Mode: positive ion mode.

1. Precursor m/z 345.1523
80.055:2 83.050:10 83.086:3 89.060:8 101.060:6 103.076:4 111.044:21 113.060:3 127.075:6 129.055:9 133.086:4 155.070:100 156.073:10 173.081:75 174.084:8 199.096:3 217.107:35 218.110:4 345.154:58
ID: Fragments: 217.107 C10H17O5+, 173.081 C8H13O4+, 111.044 C6H7O2+. The ion is C16H25O8+. Estimated probability 0.92. Elutes at 4.1 min.

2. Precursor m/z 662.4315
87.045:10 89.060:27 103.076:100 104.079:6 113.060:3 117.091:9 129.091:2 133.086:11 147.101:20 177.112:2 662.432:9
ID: Ion C30H64NO14+, likely [M+NH4]+ of C30H60O14; structure open. Class: Organooxygen compounds. Estimated probability 0.98. Elutes at 4.0 min.
Possible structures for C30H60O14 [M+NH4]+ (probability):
- 30% C=CCOCCOCCOCCOCCOCCOCCOCCOCCOCCOCCOCCOCCOCCOC
- 11% COCCOCCOCCOCCOCCOCCOCCOCCOCCOCCOCCOCCOC1CCCCO1
- 5% COCCOCCOCCOCCOCCOCCOCCOCCOCCOCCOCCOCCC(=O)OC(C)(C)C
- 4% C=COCCCOCCOCCOCCOCCOCCOCCOCCOCCOCCOCCOCCOCCOC
- 50% none of these

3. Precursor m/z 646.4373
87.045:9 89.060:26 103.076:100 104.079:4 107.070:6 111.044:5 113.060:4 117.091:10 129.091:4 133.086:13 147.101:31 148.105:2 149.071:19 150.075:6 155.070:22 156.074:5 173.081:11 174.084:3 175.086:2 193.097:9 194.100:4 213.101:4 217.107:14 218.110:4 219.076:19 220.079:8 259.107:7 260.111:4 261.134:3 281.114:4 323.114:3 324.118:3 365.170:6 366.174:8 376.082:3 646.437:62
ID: Fragment formulas: 217.107 C10H17O5+, 147.101 C7H15O3+, 103.076 C5H11O2+, 89.060 C4H9O2+. Ion C30H64NO13+, likely [M+NH4]+ of C30H60O13; structure open. Estimated probability 0.92. Elutes at 4.0 min.

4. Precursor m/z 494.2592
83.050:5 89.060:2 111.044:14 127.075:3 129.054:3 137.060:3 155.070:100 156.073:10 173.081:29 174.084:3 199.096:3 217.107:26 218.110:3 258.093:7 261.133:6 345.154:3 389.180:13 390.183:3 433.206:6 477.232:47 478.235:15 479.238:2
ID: Fragments: 477.232 C22H37O11+, 173.081 C8H13O4+. Ion C22H40NO11+, likely [M+NH4]+ of C22H36O11; structure open. Class: Carboxylic acids and derivatives. Estimated probability 0.99. Elutes at 4.1 min.

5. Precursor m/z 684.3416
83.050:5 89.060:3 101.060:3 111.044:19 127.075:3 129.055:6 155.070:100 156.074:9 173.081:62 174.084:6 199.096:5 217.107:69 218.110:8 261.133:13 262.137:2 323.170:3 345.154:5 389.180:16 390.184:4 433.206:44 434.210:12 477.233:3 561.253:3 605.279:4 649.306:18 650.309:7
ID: Ion C30H54NO16+, likely [M+NH4]+ of C30H50O16; structure open. Class: Carboxylic acids and derivatives. Estimated probability 0.96. Elutes at 4.2 min.

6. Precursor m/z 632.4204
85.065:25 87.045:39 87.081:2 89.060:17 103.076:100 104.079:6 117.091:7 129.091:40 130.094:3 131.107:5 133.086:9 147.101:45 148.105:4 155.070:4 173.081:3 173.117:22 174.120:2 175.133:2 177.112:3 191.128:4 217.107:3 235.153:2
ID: Ion C29H62NO13+, likely [M+NH4]+ of C29H58O13; structure open. Estimated probability 0.91. Elutes at 4.2 min.

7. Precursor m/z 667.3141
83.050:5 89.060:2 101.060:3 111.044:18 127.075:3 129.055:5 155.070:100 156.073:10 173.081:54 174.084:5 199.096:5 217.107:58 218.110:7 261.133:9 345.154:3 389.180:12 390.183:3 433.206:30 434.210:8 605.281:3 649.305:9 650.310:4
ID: Main product ions: 433.206 C20H33O10+, 389.180 C18H29O9+, 261.133 C12H21O6+, 217.107 C10H17O5+, 173.081 C8H13O4+, 111.044 C6H7O2+. Ion C30H51O16+, likely [M+H]+ of C30H50O16; structure open. Class: Carboxylic acids and derivatives. Estimated probability 0.97. Elutes at 4.1 min.

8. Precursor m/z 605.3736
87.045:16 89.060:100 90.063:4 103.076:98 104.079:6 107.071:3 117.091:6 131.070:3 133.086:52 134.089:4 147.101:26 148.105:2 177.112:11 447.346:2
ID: The ion is C27H57O14+. Class: Organooxygen compounds. Estimated probability 0.98. Elutes at 4.0 min.

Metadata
Sample origin: Homo sapiens
Acquired on: Q Exactive
Study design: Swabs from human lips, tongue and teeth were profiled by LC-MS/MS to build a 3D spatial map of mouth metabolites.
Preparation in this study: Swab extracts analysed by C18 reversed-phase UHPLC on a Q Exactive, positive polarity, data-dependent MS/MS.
Method: C18 RP-UHPLC, Q Exactive, positive mode
Material: mouth swab
Dataset: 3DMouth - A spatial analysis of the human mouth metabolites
